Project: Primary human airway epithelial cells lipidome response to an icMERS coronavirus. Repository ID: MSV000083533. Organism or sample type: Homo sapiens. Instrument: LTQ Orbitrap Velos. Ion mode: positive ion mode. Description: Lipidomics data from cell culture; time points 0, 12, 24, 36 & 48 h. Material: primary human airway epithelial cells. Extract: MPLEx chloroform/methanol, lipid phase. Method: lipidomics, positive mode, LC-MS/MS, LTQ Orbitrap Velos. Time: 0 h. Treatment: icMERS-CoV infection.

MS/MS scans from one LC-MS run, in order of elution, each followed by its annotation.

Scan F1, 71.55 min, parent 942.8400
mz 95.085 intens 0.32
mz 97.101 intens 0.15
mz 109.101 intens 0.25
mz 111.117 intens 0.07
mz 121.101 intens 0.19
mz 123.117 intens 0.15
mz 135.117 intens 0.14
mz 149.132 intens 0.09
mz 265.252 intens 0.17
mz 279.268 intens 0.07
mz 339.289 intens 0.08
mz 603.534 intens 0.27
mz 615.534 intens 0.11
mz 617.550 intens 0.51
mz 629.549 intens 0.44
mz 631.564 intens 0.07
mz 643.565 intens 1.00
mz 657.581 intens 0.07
Ion formula probably C60H112NO6+.
Annotated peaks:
m/z 657.581 C43H77O4+
m/z 643.565 C42H75O4+
m/z 631.564 C41H75O4+
m/z 629.549 C41H73O4+
m/z 617.550 C40H73O4+
m/z 615.534 C40H71O4+
m/z 603.534 C39H71O4+
m/z 339.289 C21H39O3+
m/z 279.268 C19H35O+
m/z 265.252 C18H33O+
m/z 149.132 C11H17+
m/z 135.117 C10H15+
m/z 123.117 C9H15+
m/z 121.101 C9H13+
m/z 111.117 C8H15+
m/z 109.101 C8H13+
m/z 97.101 C7H13+
m/z 95.085 C7H11+

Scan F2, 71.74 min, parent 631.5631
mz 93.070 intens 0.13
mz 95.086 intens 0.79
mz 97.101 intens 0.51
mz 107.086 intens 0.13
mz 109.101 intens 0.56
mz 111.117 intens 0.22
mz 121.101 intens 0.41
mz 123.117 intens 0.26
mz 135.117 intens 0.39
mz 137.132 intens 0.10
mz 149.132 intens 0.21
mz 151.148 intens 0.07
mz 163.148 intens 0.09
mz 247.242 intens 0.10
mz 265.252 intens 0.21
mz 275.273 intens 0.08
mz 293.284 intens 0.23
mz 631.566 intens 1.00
Ion formula C41H75O4+; adduct and structure open.
Annotated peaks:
m/z 631.566 C41H75O4+ precursor
m/z 293.284 C20H37O+
m/z 275.273 C20H35+
m/z 265.252 C18H33O+
m/z 247.242 C18H31+
m/z 163.148 C12H19+
m/z 151.148 C11H19+
m/z 149.132 C11H17+
m/z 137.132 C10H17+
m/z 135.117 C10H15+
m/z 123.117 C9H15+
m/z 121.101 C9H13+
m/z 111.117 C8H15+
m/z 109.101 C8H13+
m/z 107.086 C8H11+
m/z 97.101 C7H13+
m/z 95.086 C7H11+
m/z 93.070 C7H9+

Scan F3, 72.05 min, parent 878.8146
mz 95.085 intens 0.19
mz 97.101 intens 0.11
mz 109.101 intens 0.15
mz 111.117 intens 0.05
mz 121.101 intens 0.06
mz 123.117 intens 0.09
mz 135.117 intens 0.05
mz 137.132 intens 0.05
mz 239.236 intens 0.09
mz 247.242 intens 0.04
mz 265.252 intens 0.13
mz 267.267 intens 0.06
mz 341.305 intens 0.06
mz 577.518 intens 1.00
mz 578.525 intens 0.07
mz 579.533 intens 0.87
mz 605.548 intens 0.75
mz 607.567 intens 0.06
[M+NH4]+ of TG 52:1, C55H104O6 (rule-based lipid annotation).
Annotated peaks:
m/z 607.567 C39H75O4+
m/z 605.548 C39H73O4+
m/z 579.533 C37H71O4+
m/z 577.518 C37H69O4+
m/z 341.305 C21H41O3+
m/z 267.267 C18H35O+
m/z 265.252 C18H33O+
m/z 239.236 C16H31O+
m/z 137.132 C10H17+
m/z 135.117 C10H15+
m/z 123.117 C9H15+
m/z 121.101 C9H13+
m/z 111.117 C8H15+
m/z 109.101 C8H13+
m/z 97.101 C7H13+
m/z 95.085 C7H11+

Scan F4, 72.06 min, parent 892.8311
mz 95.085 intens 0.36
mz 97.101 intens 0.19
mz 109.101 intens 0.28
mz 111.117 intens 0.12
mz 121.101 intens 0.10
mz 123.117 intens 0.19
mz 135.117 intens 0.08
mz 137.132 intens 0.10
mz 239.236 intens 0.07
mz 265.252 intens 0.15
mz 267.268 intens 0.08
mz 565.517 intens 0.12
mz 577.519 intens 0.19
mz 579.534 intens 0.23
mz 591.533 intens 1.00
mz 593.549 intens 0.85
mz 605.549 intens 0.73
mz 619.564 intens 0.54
Lipid: TG 53:1 (C56H106O6, [M+NH4]+). Sum composition; the individual chains are not resolved.
Annotated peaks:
m/z 619.564 C40H75O4+
m/z 605.549 C39H73O4+
m/z 593.549 C38H73O4+
m/z 591.533 C38H71O4+
m/z 579.534 C37H71O4+
m/z 577.519 C37H69O4+
m/z 565.517 C36H69O4+
m/z 267.268 C18H35O+
m/z 265.252 C18H33O+
m/z 239.236 C16H31O+
m/z 137.132 C10H17+
m/z 135.117 C10H15+
m/z 123.117 C9H15+
m/z 121.101 C9H13+
m/z 111.117 C8H15+
m/z 109.101 C8H13+
m/z 97.101 C7H13+
m/z 95.085 C7H11+

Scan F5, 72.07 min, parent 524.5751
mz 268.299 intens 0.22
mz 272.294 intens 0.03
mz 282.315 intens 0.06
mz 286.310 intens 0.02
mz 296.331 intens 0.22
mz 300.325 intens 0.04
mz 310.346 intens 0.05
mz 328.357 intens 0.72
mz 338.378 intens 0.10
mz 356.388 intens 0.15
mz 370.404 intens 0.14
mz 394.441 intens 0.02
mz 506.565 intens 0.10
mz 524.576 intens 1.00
Ion formula C35H74NO+; adduct and structure open.
Annotated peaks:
m/z 524.576 C35H74NO+ precursor
m/z 506.565 C35H72N+
m/z 370.404 C24H52NO+
m/z 356.388 C23H50NO+
m/z 338.378 C23H48N+
m/z 328.357 C21H46NO+
m/z 310.346 C21H44N+
m/z 300.325 C19H42NO+
m/z 296.331 C20H42N+
m/z 282.315 C19H40N+
m/z 268.299 C18H38N+

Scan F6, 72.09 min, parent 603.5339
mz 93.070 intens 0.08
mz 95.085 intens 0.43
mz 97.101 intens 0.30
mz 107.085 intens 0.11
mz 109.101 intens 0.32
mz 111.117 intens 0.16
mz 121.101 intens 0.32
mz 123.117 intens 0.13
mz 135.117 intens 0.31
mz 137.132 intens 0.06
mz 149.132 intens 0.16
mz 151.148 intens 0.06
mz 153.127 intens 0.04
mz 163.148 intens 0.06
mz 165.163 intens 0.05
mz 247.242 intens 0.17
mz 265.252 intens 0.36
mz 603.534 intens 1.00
Ion formula C39H71O4+; adduct and structure open.
Annotated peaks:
m/z 603.534 C39H71O4+ precursor
m/z 265.252 C18H33O+
m/z 247.242 C18H31+
m/z 165.163 C12H21+
m/z 163.148 C12H19+
m/z 153.127 C10H17O+
m/z 151.148 C11H19+
m/z 149.132 C11H17+
m/z 137.132 C10H17+
m/z 135.117 C10H15+
m/z 123.117 C9H15+
m/z 121.101 C9H13+
m/z 111.117 C8H15+
m/z 109.101 C8H13+
m/z 107.085 C8H11+
m/z 97.101 C7H13+
m/z 95.085 C7H11+
m/z 93.070 C7H9+

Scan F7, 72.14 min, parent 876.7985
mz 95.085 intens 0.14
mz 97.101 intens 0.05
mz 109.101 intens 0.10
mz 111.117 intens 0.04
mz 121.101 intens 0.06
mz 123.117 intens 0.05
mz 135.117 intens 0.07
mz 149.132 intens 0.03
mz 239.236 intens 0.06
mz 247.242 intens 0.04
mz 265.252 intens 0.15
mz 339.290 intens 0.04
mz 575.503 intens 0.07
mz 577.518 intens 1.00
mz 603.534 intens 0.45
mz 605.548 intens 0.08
Lipid: TG 52:2 (C55H102O6, [M+NH4]+).
Annotated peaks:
m/z 605.548 C39H73O4+
m/z 603.534 C39H71O4+
m/z 577.518 C37H69O4+
m/z 575.503 C37H67O4+
m/z 265.252 C18H33O+
m/z 247.242 C18H31+
m/z 239.236 C16H31O+
m/z 135.117 C10H15+
m/z 123.117 C9H15+
m/z 121.101 C9H13+
m/z 109.101 C8H13+
m/z 97.101 C7H13+
m/z 95.085 C7H11+

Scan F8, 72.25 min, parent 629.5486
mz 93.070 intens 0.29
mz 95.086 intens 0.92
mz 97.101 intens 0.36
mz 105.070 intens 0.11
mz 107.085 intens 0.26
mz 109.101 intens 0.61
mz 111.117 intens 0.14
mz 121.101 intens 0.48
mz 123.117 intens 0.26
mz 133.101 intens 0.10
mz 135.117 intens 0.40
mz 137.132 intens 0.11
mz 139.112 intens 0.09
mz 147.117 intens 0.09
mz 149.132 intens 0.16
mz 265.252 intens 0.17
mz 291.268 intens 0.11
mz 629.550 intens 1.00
Ion formula probably C41H73O4+.
Annotated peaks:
m/z 629.550 C41H73O4+ precursor
m/z 291.268 C20H35O+
m/z 265.252 C18H33O+
m/z 149.132 C11H17+
m/z 147.117 C11H15+
m/z 139.112 C9H15O+
m/z 137.132 C10H17+
m/z 135.117 C10H15+
m/z 133.101 C10H13+
m/z 123.117 C9H15+
m/z 121.101 C9H13+
m/z 111.117 C8H15+
m/z 109.101 C8H13+
m/z 107.085 C8H11+
m/z 105.070 C8H9+
m/z 97.101 C7H13+
m/z 95.086 C7H11+
m/z 93.070 C7H9+

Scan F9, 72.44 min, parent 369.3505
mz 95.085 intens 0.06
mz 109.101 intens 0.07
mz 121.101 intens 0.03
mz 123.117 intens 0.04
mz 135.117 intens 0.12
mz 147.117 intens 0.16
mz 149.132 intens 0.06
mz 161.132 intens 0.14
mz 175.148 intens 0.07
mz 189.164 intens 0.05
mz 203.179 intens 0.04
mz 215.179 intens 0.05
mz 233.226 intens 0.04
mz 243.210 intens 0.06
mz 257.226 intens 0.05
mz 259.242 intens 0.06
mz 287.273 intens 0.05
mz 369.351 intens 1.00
Ion formula C27H45+; adduct and structure open.
Annotated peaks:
m/z 369.351 C27H45+ precursor
m/z 287.273 C21H35+
m/z 259.242 C19H31+
m/z 257.226 C19H29+
m/z 243.210 C18H27+
m/z 233.226 C17H29+
m/z 215.179 C16H23+
m/z 203.179 C15H23+
m/z 189.164 C14H21+
m/z 175.148 C13H19+
m/z 161.132 C12H17+
m/z 149.132 C11H17+
m/z 147.117 C11H15+
m/z 135.117 C10H15+
m/z 123.117 C9H15+
m/z 121.101 C9H13+
m/z 109.101 C8H13+
m/z 95.085 C7H11+

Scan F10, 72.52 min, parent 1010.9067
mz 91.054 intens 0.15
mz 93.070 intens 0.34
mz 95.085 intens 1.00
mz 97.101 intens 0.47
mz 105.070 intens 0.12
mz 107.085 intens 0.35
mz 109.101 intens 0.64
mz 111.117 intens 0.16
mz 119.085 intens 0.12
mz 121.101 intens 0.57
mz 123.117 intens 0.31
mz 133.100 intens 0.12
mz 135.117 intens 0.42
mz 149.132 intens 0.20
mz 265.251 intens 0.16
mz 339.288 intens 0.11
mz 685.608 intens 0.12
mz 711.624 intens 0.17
Ion C65H120NO6+, likely [M+NH4]+ of C65H116O6; structure open. Likely class: Glycerolipids.
Annotated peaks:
m/z 711.624 C47H83O4+
m/z 685.608 C45H81O4+
m/z 339.288 C21H39O3+
m/z 265.251 C18H33O+
m/z 149.132 C11H17+
m/z 135.117 C10H15+
m/z 133.100 C10H13+
m/z 123.117 C9H15+
m/z 121.101 C9H13+
m/z 119.085 C9H11+
m/z 111.117 C8H15+
m/z 109.101 C8H13+
m/z 107.085 C8H11+
m/z 105.070 C8H9+
m/z 97.101 C7H13+
m/z 95.085 C7H11+
m/z 93.070 C7H9+
m/z 91.054 C7H7+

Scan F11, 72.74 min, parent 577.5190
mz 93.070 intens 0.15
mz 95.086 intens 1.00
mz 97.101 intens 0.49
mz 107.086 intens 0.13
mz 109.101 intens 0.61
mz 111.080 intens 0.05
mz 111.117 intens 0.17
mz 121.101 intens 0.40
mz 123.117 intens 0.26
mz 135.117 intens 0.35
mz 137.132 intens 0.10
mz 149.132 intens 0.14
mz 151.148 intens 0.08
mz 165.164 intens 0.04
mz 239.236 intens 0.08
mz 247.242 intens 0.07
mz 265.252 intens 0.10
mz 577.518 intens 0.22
Ion formula C37H69O4+; adduct and structure open. Likely class: Glycerolipids.
Annotated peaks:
m/z 577.518 C37H69O4+ precursor
m/z 265.252 C18H33O+
m/z 247.242 C18H31+
m/z 239.236 C16H31O+
m/z 165.164 C12H21+
m/z 151.148 C11H19+
m/z 149.132 C11H17+
m/z 137.132 C10H17+
m/z 135.117 C10H15+
m/z 123.117 C9H15+
m/z 121.101 C9H13+
m/z 111.117 C8H15+
m/z 111.080 C7H11O+
m/z 109.101 C8H13+
m/z 107.086 C8H11+
m/z 97.101 C7H13+
m/z 95.086 C7H11+
m/z 93.070 C7H9+

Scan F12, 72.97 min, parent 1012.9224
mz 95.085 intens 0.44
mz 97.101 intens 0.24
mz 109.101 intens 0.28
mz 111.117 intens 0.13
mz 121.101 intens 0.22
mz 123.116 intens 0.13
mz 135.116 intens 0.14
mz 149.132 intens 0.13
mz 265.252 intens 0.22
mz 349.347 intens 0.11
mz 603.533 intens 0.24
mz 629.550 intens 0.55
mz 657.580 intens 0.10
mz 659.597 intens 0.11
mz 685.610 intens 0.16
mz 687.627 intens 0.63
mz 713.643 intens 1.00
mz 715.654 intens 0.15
triacylglycerol; TG 62:4; C65H118O6; [M+NH4]+. Only the total of carbons and double bonds is known.
Annotated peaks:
m/z 715.654 C47H87O4+
m/z 713.643 C47H85O4+
m/z 687.627 C45H83O4+
m/z 685.610 C45H81O4+
m/z 659.597 C43H79O4+
m/z 657.580 C43H77O4+
m/z 629.550 C41H73O4+
m/z 603.533 C39H71O4+
m/z 349.347 C24H45O+
m/z 265.252 C18H33O+
m/z 149.132 C11H17+
m/z 135.116 C10H15+
m/z 123.116 C9H15+
m/z 121.101 C9H13+
m/z 111.117 C8H15+
m/z 109.101 C8H13+
m/z 97.101 C7H13+
m/z 95.085 C7H11+

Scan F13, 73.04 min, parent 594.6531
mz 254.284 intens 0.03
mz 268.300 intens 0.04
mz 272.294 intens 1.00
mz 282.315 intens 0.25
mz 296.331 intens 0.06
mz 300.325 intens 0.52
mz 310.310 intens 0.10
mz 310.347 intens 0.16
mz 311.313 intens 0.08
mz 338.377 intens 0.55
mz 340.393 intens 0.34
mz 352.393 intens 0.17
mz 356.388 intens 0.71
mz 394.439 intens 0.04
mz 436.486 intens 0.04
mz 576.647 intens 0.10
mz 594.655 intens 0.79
Ion formula C40H84NO+; adduct and structure open.
Annotated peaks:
m/z 594.655 C40H84NO+ precursor
m/z 576.647 C40H82N+
m/z 394.439 C27H56N+
m/z 356.388 C23H50NO+
m/z 352.393 C24H50N+
m/z 340.393 C23H50N+
m/z 338.377 C23H48N+
m/z 310.347 C21H44N+
m/z 300.325 C19H42NO+
m/z 296.331 C20H42N+
m/z 282.315 C19H40N+
m/z 272.294 C17H38NO+

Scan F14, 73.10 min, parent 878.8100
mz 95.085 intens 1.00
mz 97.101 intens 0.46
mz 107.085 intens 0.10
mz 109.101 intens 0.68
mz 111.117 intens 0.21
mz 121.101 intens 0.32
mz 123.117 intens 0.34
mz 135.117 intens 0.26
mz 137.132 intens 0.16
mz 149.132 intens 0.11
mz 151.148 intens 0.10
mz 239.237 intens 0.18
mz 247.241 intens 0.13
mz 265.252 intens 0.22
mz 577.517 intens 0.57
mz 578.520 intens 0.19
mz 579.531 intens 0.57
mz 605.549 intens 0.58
Ion C55H108NO6+, likely [M+NH4]+ of C55H104O6; structure open.
Annotated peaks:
m/z 605.549 C39H73O4+
m/z 579.531 C37H71O4+
m/z 577.517 C37H69O4+
m/z 265.252 C18H33O+
m/z 247.241 C18H31+
m/z 239.237 C16H31O+
m/z 151.148 C11H19+
m/z 149.132 C11H17+
m/z 137.132 C10H17+
m/z 135.117 C10H15+
m/z 123.117 C9H15+
m/z 121.101 C9H13+
m/z 111.117 C8H15+
m/z 109.101 C8H13+
m/z 107.085 C8H11+
m/z 97.101 C7H13+
m/z 95.085 C7H11+

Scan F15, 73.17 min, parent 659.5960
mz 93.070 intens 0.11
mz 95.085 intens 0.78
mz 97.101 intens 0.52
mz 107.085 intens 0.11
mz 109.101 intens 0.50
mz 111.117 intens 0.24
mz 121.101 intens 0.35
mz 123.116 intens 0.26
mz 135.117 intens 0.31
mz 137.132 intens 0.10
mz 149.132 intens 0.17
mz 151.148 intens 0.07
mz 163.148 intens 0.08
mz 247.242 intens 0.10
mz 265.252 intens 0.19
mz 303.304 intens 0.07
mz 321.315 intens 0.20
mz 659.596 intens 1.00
Ion C43H79O4+, likely [M+H-H2O]+ of C43H80O5; structure open.
Annotated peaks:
m/z 659.596 C43H79O4+ precursor
m/z 321.315 C22H41O+
m/z 303.304 C22H39+
m/z 265.252 C18H33O+
m/z 247.242 C18H31+
m/z 163.148 C12H19+
m/z 151.148 C11H19+
m/z 149.132 C11H17+
m/z 137.132 C10H17+
m/z 135.117 C10H15+
m/z 123.116 C9H15+
m/z 121.101 C9H13+
m/z 111.117 C8H15+
m/z 109.101 C8H13+
m/z 107.085 C8H11+
m/z 97.101 C7H13+
m/z 95.085 C7H11+
m/z 93.070 C7H9+

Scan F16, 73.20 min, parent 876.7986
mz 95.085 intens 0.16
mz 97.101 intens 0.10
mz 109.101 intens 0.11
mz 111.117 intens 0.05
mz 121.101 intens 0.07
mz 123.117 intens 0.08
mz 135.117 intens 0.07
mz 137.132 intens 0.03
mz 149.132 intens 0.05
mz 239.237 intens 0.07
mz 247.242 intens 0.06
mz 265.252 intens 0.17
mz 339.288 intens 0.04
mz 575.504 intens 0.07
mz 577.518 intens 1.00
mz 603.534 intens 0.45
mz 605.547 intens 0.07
Level 3: TG 52:2 | C55H102O6 | [M+NH4]+.
Annotated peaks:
m/z 605.547 C39H73O4+
m/z 603.534 C39H71O4+
m/z 577.518 C37H69O4+
m/z 575.504 C37H67O4+
m/z 339.288 C21H39O3+
m/z 265.252 C18H33O+
m/z 247.242 C18H31+
m/z 239.237 C16H31O+
m/z 149.132 C11H17+
m/z 135.117 C10H15+
m/z 123.117 C9H15+
m/z 121.101 C9H13+
m/z 111.117 C8H15+
m/z 109.101 C8H13+
m/z 97.101 C7H13+
m/z 95.085 C7H11+

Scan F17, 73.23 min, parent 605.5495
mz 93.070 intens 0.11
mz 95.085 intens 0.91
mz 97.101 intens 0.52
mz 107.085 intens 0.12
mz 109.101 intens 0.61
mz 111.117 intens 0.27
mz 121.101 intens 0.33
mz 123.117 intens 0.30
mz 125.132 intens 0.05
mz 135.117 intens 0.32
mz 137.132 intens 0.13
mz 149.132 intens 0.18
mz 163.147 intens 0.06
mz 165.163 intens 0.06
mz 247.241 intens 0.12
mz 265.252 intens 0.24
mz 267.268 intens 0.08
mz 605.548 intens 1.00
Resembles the [M+H-H2O]+ spectrum of DG 34:1 (m/z 577.5190); the precursor differs by +C2H4. (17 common, 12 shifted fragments) That gives C39H73O4+. The formula is firmer than the structure.
Annotated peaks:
m/z 605.548 C39H73O4+ precursor
m/z 267.268 C18H35O+
m/z 265.252 C18H33O+
m/z 247.241 C18H31+
m/z 165.163 C12H21+
m/z 163.147 C12H19+
m/z 149.132 C11H17+
m/z 137.132 C10H17+
m/z 135.117 C10H15+
m/z 125.132 C9H17+
m/z 123.117 C9H15+
m/z 121.101 C9H13+
m/z 111.117 C8H15+
m/z 109.101 C8H13+
m/z 107.085 C8H11+
m/z 97.101 C7H13+
m/z 95.085 C7H11+
m/z 93.070 C7H9+

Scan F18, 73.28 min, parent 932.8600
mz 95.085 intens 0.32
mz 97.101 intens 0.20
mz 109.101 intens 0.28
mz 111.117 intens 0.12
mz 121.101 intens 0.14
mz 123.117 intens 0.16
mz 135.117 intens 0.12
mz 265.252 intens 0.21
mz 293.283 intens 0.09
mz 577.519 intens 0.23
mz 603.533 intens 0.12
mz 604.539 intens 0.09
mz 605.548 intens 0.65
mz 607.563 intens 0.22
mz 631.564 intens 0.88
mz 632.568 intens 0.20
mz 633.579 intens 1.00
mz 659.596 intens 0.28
Lipid: TG 56:2 (C59H110O6, [M+NH4]+). Sum composition; the individual chains are not resolved.
Annotated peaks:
m/z 659.596 C43H79O4+
m/z 633.579 C41H77O4+
m/z 631.564 C41H75O4+
m/z 607.563 C39H75O4+
m/z 605.548 C39H73O4+
m/z 603.533 C39H71O4+
m/z 577.519 C37H69O4+
m/z 293.283 C20H37O+
m/z 265.252 C18H33O+
m/z 135.117 C10H15+
m/z 123.117 C9H15+
m/z 121.101 C9H13+
m/z 111.117 C8H15+
m/z 109.101 C8H13+
m/z 97.101 C7H13+
m/z 95.085 C7H11+

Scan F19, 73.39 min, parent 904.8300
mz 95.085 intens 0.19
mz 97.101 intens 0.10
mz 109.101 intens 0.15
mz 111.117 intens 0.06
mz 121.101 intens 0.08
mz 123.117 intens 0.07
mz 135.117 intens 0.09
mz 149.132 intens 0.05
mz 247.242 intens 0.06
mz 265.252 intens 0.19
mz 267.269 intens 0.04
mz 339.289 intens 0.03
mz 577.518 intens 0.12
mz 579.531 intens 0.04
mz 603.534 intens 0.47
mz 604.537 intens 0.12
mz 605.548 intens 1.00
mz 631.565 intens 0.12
Lipid: TG 54:2 (C57H106O6, [M+NH4]+).
Annotated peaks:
m/z 631.565 C41H75O4+
m/z 605.548 C39H73O4+
m/z 603.534 C39H71O4+
m/z 577.518 C37H69O4+
m/z 265.252 C18H33O+
m/z 247.242 C18H31+
m/z 149.132 C11H17+
m/z 135.117 C10H15+
m/z 123.117 C9H15+
m/z 121.101 C9H13+
m/z 111.117 C8H15+
m/z 109.101 C8H13+
m/z 97.101 C7H13+
m/z 95.085 C7H11+

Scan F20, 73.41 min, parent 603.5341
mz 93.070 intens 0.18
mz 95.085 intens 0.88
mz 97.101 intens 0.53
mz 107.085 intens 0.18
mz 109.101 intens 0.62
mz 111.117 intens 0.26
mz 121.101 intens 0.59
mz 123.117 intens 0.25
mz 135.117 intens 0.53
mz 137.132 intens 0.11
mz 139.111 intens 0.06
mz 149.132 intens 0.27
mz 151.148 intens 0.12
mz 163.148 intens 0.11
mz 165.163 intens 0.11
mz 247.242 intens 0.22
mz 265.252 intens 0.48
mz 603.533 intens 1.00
Ion formula C39H71O4+; adduct and structure open.
Annotated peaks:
m/z 603.533 C39H71O4+ precursor
m/z 265.252 C18H33O+
m/z 247.242 C18H31+
m/z 165.163 C12H21+
m/z 163.148 C12H19+
m/z 151.148 C11H19+
m/z 149.132 C11H17+
m/z 139.111 C9H15O+
m/z 137.132 C10H17+
m/z 135.117 C10H15+
m/z 123.117 C9H15+
m/z 121.101 C9H13+
m/z 111.117 C8H15+
m/z 109.101 C8H13+
m/z 107.085 C8H11+
m/z 97.101 C7H13+
m/z 95.085 C7H11+
m/z 93.070 C7H9+

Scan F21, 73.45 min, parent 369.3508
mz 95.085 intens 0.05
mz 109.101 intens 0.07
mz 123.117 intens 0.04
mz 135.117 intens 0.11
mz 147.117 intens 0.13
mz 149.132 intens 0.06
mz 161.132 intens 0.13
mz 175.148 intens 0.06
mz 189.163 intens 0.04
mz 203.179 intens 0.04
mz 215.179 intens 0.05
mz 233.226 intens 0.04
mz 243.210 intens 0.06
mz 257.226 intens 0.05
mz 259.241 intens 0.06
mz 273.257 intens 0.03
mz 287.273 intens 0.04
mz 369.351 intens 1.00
Ion formula C27H45+; adduct and structure open.
Annotated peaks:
m/z 369.351 C27H45+ precursor
m/z 287.273 C21H35+
m/z 273.257 C20H33+
m/z 259.241 C19H31+
m/z 257.226 C19H29+
m/z 243.210 C18H27+
m/z 233.226 C17H29+
m/z 215.179 C16H23+
m/z 203.179 C15H23+
m/z 189.163 C14H21+
m/z 175.148 C13H19+
m/z 161.132 C12H17+
m/z 149.132 C11H17+
m/z 147.117 C11H15+
m/z 135.117 C10H15+
m/z 123.117 C9H15+
m/z 109.101 C8H13+
m/z 95.085 C7H11+

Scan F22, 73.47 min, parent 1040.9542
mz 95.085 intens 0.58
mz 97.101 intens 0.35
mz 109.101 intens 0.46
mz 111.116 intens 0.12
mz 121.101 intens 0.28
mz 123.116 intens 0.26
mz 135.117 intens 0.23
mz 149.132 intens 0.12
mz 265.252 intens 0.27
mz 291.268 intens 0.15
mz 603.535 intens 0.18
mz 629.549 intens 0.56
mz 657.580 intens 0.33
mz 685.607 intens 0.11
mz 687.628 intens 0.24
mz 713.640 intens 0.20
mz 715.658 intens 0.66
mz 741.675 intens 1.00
Ion C67H126NO6+, likely [M+NH4]+ of C67H122O6; structure open. Likely class: Glycerolipids.
Annotated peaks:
m/z 741.675 C49H89O4+
m/z 715.658 C47H87O4+
m/z 713.640 C47H85O4+
m/z 687.628 C45H83O4+
m/z 657.580 C43H77O4+
m/z 629.549 C41H73O4+
m/z 603.535 C39H71O4+
m/z 291.268 C20H35O+
m/z 265.252 C18H33O+
m/z 149.132 C11H17+
m/z 135.117 C10H15+
m/z 123.116 C9H15+
m/z 121.101 C9H13+
m/z 111.116 C8H15+
m/z 109.101 C8H13+
m/z 97.101 C7H13+
m/z 95.085 C7H11+

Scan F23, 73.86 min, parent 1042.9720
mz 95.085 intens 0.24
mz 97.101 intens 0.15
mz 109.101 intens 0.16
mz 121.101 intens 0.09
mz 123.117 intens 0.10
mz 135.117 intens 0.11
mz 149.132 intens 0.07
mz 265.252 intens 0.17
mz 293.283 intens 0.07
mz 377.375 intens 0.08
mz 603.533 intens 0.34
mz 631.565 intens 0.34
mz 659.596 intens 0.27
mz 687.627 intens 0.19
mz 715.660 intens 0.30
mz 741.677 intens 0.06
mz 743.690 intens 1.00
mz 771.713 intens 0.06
Ion formula probably C67H128NO6+.
Annotated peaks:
m/z 743.690 C49H91O4+
m/z 741.677 C49H89O4+
m/z 715.660 C47H87O4+
m/z 687.627 C45H83O4+
m/z 659.596 C43H79O4+
m/z 631.565 C41H75O4+
m/z 603.533 C39H71O4+
m/z 377.375 C26H49O+
m/z 293.283 C20H37O+
m/z 265.252 C18H33O+
m/z 149.132 C11H17+
m/z 135.117 C10H15+
m/z 123.117 C9H15+
m/z 121.101 C9H13+
m/z 109.101 C8H13+
m/z 97.101 C7H13+
m/z 95.085 C7H11+

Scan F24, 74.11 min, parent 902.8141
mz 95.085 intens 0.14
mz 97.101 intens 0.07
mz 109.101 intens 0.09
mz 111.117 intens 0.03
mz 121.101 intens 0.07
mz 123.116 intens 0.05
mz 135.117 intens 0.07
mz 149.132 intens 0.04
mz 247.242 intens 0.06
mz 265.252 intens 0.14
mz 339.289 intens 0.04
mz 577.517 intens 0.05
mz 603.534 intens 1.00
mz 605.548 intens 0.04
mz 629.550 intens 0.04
Level 3: TG 54:3 | C57H104O6 | [M+NH4]+.
Annotated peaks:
m/z 603.534 C39H71O4+
m/z 577.517 C37H69O4+
m/z 339.289 C21H39O3+
m/z 265.252 C18H33O+
m/z 247.242 C18H31+
m/z 135.117 C10H15+
m/z 123.116 C9H15+
m/z 121.101 C9H13+
m/z 109.101 C8H13+
m/z 97.101 C7H13+
m/z 95.085 C7H11+

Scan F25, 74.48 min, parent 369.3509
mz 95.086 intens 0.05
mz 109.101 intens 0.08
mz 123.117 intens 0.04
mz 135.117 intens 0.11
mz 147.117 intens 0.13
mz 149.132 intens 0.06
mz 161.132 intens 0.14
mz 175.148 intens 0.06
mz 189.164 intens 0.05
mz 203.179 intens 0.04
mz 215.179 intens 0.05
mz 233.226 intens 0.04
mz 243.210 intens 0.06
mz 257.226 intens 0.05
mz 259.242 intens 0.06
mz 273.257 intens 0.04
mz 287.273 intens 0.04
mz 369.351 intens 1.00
Ion formula C27H45+; adduct and structure open.
Annotated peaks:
m/z 369.351 C27H45+ precursor
m/z 287.273 C21H35+
m/z 273.257 C20H33+
m/z 259.242 C19H31+
m/z 257.226 C19H29+
m/z 243.210 C18H27+
m/z 233.226 C17H29+
m/z 215.179 C16H23+
m/z 203.179 C15H23+
m/z 189.164 C14H21+
m/z 175.148 C13H19+
m/z 161.132 C12H17+
m/z 149.132 C11H17+
m/z 147.117 C11H15+
m/z 135.117 C10H15+
m/z 123.117 C9H15+
m/z 109.101 C8H13+
m/z 95.086 C7H11+

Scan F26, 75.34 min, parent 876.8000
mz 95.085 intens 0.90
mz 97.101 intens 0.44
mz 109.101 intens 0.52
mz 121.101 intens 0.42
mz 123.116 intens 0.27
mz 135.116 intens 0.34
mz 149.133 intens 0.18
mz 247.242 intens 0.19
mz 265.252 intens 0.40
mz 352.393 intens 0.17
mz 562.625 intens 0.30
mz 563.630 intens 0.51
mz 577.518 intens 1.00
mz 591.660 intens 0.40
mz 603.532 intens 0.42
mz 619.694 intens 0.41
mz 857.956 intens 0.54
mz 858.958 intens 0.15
Ion formula C55H106NO6+; adduct and structure open. Likely class: Glycerolipids.
Annotated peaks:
m/z 603.532 C39H71O4+
m/z 577.518 C37H69O4+
m/z 562.625 C39H80N+
m/z 352.393 C24H50N+
m/z 265.252 C18H33O+
m/z 247.242 C18H31+
m/z 149.133 C11H17+
m/z 135.116 C10H15+
m/z 123.116 C9H15+
m/z 121.101 C9H13+
m/z 109.101 C8H13+
m/z 97.101 C7H13+
m/z 95.085 C7H11+

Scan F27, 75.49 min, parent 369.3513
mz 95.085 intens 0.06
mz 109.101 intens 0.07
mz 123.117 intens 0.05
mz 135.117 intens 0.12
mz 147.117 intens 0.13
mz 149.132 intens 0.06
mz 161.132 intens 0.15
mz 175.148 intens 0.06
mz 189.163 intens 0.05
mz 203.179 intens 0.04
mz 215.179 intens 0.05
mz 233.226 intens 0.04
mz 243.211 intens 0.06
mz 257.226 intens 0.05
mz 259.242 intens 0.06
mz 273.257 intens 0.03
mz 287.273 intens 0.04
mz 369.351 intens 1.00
Ion formula C27H45+; adduct and structure open.
Annotated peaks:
m/z 369.351 C27H45+ precursor
m/z 287.273 C21H35+
m/z 273.257 C20H33+
m/z 259.242 C19H31+
m/z 257.226 C19H29+
m/z 243.211 C18H27+
m/z 233.226 C17H29+
m/z 215.179 C16H23+
m/z 203.179 C15H23+
m/z 189.163 C14H21+
m/z 175.148 C13H19+
m/z 161.132 C12H17+
m/z 149.132 C11H17+
m/z 147.117 C11H15+
m/z 135.117 C10H15+
m/z 123.117 C9H15+
m/z 109.101 C8H13+
m/z 95.085 C7H11+

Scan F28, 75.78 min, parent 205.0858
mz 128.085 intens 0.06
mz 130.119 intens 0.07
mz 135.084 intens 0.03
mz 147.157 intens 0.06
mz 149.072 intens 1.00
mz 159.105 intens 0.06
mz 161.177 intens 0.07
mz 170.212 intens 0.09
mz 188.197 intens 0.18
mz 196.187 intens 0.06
Unknown.

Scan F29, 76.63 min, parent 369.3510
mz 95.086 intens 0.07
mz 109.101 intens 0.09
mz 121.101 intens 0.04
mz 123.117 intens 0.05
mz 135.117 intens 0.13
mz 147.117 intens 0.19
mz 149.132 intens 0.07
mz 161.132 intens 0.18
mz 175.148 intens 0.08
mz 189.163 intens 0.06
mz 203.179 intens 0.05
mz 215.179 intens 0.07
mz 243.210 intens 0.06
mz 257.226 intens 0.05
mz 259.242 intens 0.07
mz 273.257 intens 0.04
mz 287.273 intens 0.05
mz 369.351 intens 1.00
Ion formula C27H45+; adduct and structure open. Likely class: Steroids and steroid derivatives.
Annotated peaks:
m/z 369.351 C27H45+ precursor
m/z 287.273 C21H35+
m/z 273.257 C20H33+
m/z 259.242 C19H31+
m/z 257.226 C19H29+
m/z 243.210 C18H27+
m/z 215.179 C16H23+
m/z 203.179 C15H23+
m/z 189.163 C14H21+
m/z 175.148 C13H19+
m/z 161.132 C12H17+
m/z 149.132 C11H17+
m/z 147.117 C11H15+
m/z 135.117 C10H15+
m/z 123.117 C9H15+
m/z 121.101 C9H13+
m/z 109.101 C8H13+
m/z 95.086 C7H11+
